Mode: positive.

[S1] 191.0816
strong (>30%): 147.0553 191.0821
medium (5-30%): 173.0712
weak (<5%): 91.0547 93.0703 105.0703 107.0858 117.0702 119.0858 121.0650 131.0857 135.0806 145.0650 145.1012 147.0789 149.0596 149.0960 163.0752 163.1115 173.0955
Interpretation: Fragment formulas: 173.0712 C10H9N2O+, 147.0553 C8H7N2O+, 117.0702 C9H9+. The ion is C10H11N2O2+. Estimated probability 1.00. Retention 3.7 min.

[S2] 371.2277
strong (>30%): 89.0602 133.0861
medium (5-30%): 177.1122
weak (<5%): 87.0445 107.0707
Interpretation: Peaks explained: 177.1122 C8H17O4+, 133.0861 C6H13O3+, 89.0602 C4H9O2+. Best structure, with high confidence: Octaethylene glycol, OCCOCCOCCOCCOCCOCCOCCOCCO (C16H34O9, [M+H]+). Likely class: Organooxygen compounds. Estimated probability 0.92. Retention 3.7 min.
Possible structures for C16H34O9 [M+H]+ (probability): Octaethylene glycol, OCCOCCOCCOCCOCCOCCOCCOCCO (92%); none of these (8%)

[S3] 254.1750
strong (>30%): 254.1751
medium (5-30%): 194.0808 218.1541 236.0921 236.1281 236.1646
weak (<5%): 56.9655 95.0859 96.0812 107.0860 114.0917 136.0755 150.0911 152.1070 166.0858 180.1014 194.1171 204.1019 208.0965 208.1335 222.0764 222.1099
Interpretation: Peaks explained: 236.1646 C14H22NO2+, 218.1541 C14H20NO+, 152.1070 C9H14NO+, 150.0911 C9H12NO+, 114.0917 C6H12NO+, 96.0812 C6H10N+. The ion is C14H24NO3+. Estimated probability 0.99. Retention 3.7 min.

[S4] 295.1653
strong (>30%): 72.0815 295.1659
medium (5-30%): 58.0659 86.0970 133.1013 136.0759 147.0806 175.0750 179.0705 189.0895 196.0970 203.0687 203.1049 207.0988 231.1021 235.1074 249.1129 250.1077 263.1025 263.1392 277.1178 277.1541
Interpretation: Assigned ions: 263.1392 C14H19N2O3+, 196.0970 C10H14NO3+, 179.0705 C10H11O3+, 136.0759 C8H10NO+, 72.0815 C4H10N+, 58.0659 C3H8N+. Likely formula C15H22N2O4 ([M+H]+, ion C15H23N2O4+). Estimated probability 0.93. Retention 3.7 min.

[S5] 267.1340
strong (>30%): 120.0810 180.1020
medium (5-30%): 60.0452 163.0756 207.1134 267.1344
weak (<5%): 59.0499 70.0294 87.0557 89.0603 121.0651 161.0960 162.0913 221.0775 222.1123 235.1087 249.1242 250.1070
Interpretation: Fragments: 180.1020 C10H14NO2+, 120.0810 C8H10N+. Likely formula C13H18N2O4 ([M+H]+, ion C13H19N2O4+). Likely class: Carboxylic acids and derivatives. Estimated probability 0.97. Retention 3.7 min.
Possible structures for C13H18N2O4 [M+H]+ (probability): COC(=O)C(Cc1ccccc1)NC(=O)C(N)CO (in silico) (19%); COC(=O)C(Cc1ccccc1)NC(=O)C(O)CN (4%); none of these (77%)

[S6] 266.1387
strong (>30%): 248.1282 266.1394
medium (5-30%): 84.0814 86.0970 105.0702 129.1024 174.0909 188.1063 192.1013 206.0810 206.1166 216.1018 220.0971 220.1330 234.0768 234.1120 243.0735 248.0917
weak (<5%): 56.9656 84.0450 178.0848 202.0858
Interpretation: The ion is C14H20NO4+. Estimated probability 1.00. Retention 3.9 min.

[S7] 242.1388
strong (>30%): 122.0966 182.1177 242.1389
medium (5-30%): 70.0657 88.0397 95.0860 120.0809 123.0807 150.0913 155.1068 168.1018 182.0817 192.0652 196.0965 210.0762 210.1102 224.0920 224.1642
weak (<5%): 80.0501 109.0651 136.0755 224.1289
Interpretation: Fragments: 182.1177 C10H16NO2+, 182.0817 C9H12NO3+, 122.0966 C8H12N+, 120.0809 C8H10N+, 95.0860 C7H11+, 88.0397 C3H6NO2+. Likely formula C12H19NO4 ([M+H]+, ion C12H20NO4+). Likely class: Carboxylic acids and derivatives. Estimated probability 0.78. Retention 3.9 min.
Possible structures for C12H19NO4 [M+H]+ (probability): C=C(C)C1CNC(C(=O)OC)C1CC(=O)OC (61%); none of these (39%)

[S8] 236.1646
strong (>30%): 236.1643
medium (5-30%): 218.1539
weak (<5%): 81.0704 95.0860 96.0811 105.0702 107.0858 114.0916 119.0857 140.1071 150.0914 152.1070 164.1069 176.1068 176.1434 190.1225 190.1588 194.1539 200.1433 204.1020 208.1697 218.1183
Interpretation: Fragment formulas: 218.1539 C14H20NO+, 190.1225 C12H16NO+, 152.1070 C9H14NO+, 119.0857 C9H11+, 114.0916 C6H12NO+, 105.0702 C8H9+. The ion is C14H22NO2+. Estimated probability 1.00. Retention 3.9 min.

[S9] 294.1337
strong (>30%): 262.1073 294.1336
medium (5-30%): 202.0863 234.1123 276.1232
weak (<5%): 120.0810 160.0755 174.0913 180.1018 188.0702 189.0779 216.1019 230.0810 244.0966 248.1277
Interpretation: Main product ions: 276.1232 C15H18NO4+, 262.1073 C14H16NO4+, 234.1123 C13H16NO3+, 202.0863 C12H12NO2+. Likely formula C15H19NO5 ([M+H]+, ion C15H20NO5+). Estimated probability 0.91. Retention 4.0 min.

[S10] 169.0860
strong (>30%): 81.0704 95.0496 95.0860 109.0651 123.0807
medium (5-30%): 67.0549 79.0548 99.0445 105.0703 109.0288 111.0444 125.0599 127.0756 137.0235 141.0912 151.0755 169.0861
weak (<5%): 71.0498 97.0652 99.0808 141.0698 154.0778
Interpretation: Main product ions: 123.0807 C8H11O+, 109.0651 C7H9O+, 95.0860 C7H11+. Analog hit: Terrein | CCCC1CC(=O)C(=O)C1=O | [M+H]+ | delta +14.0157 | +CH2. Likely C9H12O3, observed as [M+H]+. The scaffold is a hypothesis. Retention 4.0 min.

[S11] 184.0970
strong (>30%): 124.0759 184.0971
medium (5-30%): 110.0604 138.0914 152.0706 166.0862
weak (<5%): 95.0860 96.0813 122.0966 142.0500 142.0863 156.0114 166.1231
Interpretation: Assigned ions: 166.0862 C9H12NO2+, 152.0706 C8H10NO2+, 138.0914 C8H12NO+, 124.0759 C7H10NO+, 110.0604 C6H8NO+. The ion is C9H14NO3+. Estimated probability 1.00. Retention 4.1 min.

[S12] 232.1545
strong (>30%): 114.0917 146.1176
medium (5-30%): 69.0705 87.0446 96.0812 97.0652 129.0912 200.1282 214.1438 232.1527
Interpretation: Main product ions: 146.1176 C7H16NO2+, 114.0917 C6H12NO+. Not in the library, but it fragments like 3-hydroxypentanoyl ornithine (CCC(O)CC(=O)NC(CCCN)C(=O)O) offset by -0.9952 = +CH -N. Ion C11H22NO4+, neutral C11H21NO4. Treat the relationship as a lead only. Retention 4.1 min.

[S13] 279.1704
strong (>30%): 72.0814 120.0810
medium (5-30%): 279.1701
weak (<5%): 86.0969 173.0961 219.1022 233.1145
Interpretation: Fragment formulas: 120.0810 C8H10N+, 72.0814 C4H10N+. Likely formula C15H22N2O3 ([M+H]+, ion C15H23N2O3+). Likely class: Carboxylic acids and derivatives. Estimated probability 0.93. Retention 4.3 min.

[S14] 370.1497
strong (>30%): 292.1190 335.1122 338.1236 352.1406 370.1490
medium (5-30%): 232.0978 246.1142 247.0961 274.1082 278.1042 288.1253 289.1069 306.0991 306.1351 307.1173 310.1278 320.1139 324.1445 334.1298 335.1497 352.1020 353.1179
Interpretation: The ion is C17H24NO8+. Estimated probability 0.99. Retention 4.3 min.

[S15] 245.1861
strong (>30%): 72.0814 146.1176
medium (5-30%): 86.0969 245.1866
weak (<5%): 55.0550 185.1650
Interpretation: Assigned ions: 146.1176 C7H16NO2+, 86.0969 C5H12N+, 72.0814 C4H10N+, 55.0550 C4H7+. Likely formula C12H24N2O3 ([M+H]+, ion C12H25N2O3+). Estimated probability 0.99. Retention 4.3 min.

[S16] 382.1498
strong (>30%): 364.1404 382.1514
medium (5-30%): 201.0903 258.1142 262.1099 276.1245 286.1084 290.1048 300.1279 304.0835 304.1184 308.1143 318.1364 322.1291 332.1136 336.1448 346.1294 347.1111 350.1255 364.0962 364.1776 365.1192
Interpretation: Main product ions: 364.1404 C18H22NO7+, 350.1255 C17H20NO7+, 322.1291 C16H20NO6+, 304.1184 C16H18NO5+. The ion is C18H24NO8+. Estimated probability 0.99. Retention 4.3 min.

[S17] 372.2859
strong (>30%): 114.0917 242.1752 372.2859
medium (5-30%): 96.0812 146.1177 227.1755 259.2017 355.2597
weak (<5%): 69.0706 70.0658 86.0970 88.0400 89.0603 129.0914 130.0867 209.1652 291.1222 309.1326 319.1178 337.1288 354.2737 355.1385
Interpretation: Main product ions: 242.1752 C13H24NO3+, 114.0917 C6H12NO+. Likely formula C19H37N3O4 ([M+H]+, ion C19H38N3O4+). Likely class: Fatty Acyls. Estimated probability 0.98. Retention 4.3 min.
Possible structures for C19H37N3O4 [M+H]+ (probability): COC(=O)CCCCCNC(=O)CCCCCNC(=O)CCCCCN (in silico) (17%); none of these (83%)

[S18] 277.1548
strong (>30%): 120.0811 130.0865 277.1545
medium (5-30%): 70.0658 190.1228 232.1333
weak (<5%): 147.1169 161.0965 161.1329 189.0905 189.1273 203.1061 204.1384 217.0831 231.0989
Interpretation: Peaks explained: 130.0865 C6H12NO2+, 120.0811 C8H10N+. Likely formula C15H20N2O3 ([M+H]+, ion C15H21N2O3+). Likely class: Carboxylic acids and derivatives. Estimated probability 0.96. Retention 4.4 min.

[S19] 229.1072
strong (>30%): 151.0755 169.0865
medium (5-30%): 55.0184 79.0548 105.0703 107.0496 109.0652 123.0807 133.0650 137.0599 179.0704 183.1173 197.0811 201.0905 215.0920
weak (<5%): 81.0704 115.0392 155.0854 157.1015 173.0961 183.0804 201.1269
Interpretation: Main product ions: 197.0811 C10H13O4+, 179.0704 C10H11O3+, 169.0865 C9H13O3+, 151.0755 C9H11O2+, 137.0599 C8H9O2+, 123.0807 C8H11O+. Likely formula C11H16O5 ([M+H]+, ion C11H17O5+). Estimated probability 0.97. Retention 4.4 min.

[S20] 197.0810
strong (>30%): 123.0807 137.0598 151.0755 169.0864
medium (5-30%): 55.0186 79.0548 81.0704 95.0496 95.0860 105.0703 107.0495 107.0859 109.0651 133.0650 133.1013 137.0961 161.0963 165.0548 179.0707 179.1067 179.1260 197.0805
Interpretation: Fragment formulas: 151.0755 C9H11O2+, 137.0598 C8H9O2+. The ion is C10H13O4+. Estimated probability 1.00. Retention 4.4 min.

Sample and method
Source given for the study: environmental samples
This injection: method: laboratory 7; material: marine dissolved organic matter, PPL extract; extract: PPL solid-phase extraction
Study: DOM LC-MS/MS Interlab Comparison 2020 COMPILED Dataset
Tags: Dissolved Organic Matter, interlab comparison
